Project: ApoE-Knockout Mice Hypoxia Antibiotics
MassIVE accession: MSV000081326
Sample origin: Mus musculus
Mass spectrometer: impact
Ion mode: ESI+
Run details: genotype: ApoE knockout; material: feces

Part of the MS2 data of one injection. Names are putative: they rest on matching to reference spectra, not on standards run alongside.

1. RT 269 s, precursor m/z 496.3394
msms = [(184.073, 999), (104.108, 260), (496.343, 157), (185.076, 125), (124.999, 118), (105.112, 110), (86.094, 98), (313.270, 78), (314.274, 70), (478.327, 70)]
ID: Lipid: LPC 16:0 (C24H50NO7P, [M+H]+).
Peak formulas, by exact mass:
  104.108 C5H14NO+
  124.999 C2H6O4P+
  184.073 C5H15NO4P+
  478.327 C24H49NO6P+ loss of H2O
  496.343 C24H51NO7P+ precursor

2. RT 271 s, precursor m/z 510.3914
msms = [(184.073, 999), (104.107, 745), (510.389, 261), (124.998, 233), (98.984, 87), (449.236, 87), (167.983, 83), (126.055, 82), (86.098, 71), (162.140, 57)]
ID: C26H56NO6P, [M+H]+: LPC O-18:0 or an isomer (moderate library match). The spectrum gives chain length, not branching or attachment site. (ether lysophosphatidylcholine).
Peak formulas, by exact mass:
  98.984 H4O4P+
  104.107 C5H14NO+
  184.073 C5H15NO4P+
  510.389 C26H57NO6P+ precursor

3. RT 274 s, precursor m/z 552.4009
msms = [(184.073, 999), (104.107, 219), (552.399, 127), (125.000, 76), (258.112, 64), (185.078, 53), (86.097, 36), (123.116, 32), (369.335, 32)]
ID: LPC 20:0, C28H58NO7P, [M+H]+; lysophosphatidylcholine by its class-specific fragments.
Peak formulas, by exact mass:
  104.107 C5H14NO+
  125.000 C2H6O4P+
  184.073 C5H15NO4P+
  552.399 C28H59NO7P+ precursor

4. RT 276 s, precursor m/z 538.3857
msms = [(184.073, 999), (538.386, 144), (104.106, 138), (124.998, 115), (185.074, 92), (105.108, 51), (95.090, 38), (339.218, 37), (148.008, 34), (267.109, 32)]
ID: Lipid: LPC 19:0 (C27H56NO7P, [M+H]+).
Peak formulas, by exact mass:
  104.106 C5H14NO+
  184.073 C5H15NO4P+
  538.386 C27H57NO7P+ precursor

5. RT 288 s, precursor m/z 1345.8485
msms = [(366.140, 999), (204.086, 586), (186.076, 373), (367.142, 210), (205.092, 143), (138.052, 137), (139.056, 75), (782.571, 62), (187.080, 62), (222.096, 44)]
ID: No confident match or formula.

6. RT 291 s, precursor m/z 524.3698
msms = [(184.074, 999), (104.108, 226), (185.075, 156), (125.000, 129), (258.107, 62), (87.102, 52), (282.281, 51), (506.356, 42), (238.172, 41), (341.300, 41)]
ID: LPC 18:0, C26H54NO7P, [M+H]+; lysophosphatidylcholine by its class-specific fragments. Branching and the place of the chain on the backbone are not determined.
Peak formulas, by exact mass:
  104.108 C5H14NO+
  125.000 C2H6O4P+
  184.074 C5H15NO4P+

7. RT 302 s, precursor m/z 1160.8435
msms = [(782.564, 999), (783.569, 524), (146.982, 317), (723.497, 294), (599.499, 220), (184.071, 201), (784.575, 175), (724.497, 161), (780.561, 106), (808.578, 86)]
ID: No confident match or formula.

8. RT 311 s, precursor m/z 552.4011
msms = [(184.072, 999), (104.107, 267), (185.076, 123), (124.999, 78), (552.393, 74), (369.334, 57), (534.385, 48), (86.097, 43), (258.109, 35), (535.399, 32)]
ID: Lipid: LPC 20:0 (C28H58NO7P, [M+H]+).
Peak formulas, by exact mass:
  104.107 C5H14NO+
  124.999 C2H6O4P+
  369.334 C23H45O3+

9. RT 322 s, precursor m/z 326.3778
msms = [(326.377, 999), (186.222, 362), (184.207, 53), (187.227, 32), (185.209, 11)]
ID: [M]+ of C22H48N: Didecyl-dimethylammonium, CCCCCCCCCC[N+](C)(C)CCCCCCCCCC, or an isomer much like it. Likely class: Organonitrogen compounds. (p = 0.95).
Peak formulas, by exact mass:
  184.207 C12H26N+
  186.222 C12H28N+
  326.377 C22H48N+ precursor
Possible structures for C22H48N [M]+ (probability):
  0.48 Didecyl-dimethylammonium, CCCCCCCCCC[N+](C)(C)CCCCCCCCCC
  0.52 other

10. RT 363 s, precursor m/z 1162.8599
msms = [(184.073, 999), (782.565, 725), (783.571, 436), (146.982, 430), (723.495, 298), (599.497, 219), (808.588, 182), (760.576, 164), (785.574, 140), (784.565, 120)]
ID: Not annotated.

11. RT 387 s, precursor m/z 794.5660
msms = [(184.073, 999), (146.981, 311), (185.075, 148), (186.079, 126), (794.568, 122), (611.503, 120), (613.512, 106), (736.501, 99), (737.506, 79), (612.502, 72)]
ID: C45H81NO8P+; most likely C45H80NO8P as [M+H]+. No structure assigned. Likely class: Glycerophospholipids. (p = 0.95).
Peak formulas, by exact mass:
  184.073 C5H15NO4P+
  794.568 C45H81NO8P+ precursor

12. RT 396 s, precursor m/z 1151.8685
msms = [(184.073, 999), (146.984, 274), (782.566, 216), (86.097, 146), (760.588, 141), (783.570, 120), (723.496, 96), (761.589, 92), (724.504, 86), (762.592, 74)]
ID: Unassigned.

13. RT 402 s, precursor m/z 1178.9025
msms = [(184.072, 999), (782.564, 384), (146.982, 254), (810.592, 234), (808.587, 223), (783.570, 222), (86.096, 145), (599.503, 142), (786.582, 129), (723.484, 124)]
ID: No confident match or formula.

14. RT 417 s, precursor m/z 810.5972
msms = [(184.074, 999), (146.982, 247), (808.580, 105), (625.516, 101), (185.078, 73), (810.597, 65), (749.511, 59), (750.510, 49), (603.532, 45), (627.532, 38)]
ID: C46H85NO8P+; most likely C46H84NO8P as [M+H]+. No structure assigned. Likely class: Glycerophospholipids. (p = 0.97).
Peak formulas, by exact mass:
  184.074 C5H15NO4P+
  603.532 C39H71O4+
  810.597 C46H85NO8P+ precursor

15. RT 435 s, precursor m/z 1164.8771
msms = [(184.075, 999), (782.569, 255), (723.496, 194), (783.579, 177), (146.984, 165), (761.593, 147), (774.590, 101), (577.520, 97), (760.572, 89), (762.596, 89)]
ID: Unassigned.

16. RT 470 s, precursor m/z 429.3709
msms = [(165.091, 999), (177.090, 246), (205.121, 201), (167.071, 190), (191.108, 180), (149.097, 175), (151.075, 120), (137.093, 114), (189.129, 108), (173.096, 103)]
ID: The ion is C29H49O2+. (p = 0.96).
Peak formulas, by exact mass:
  149.097 C10H13O+
  151.075 C9H11O2+
  165.091 C10H13O2+
  173.096 C12H13O+
  177.090 C11H13O2+
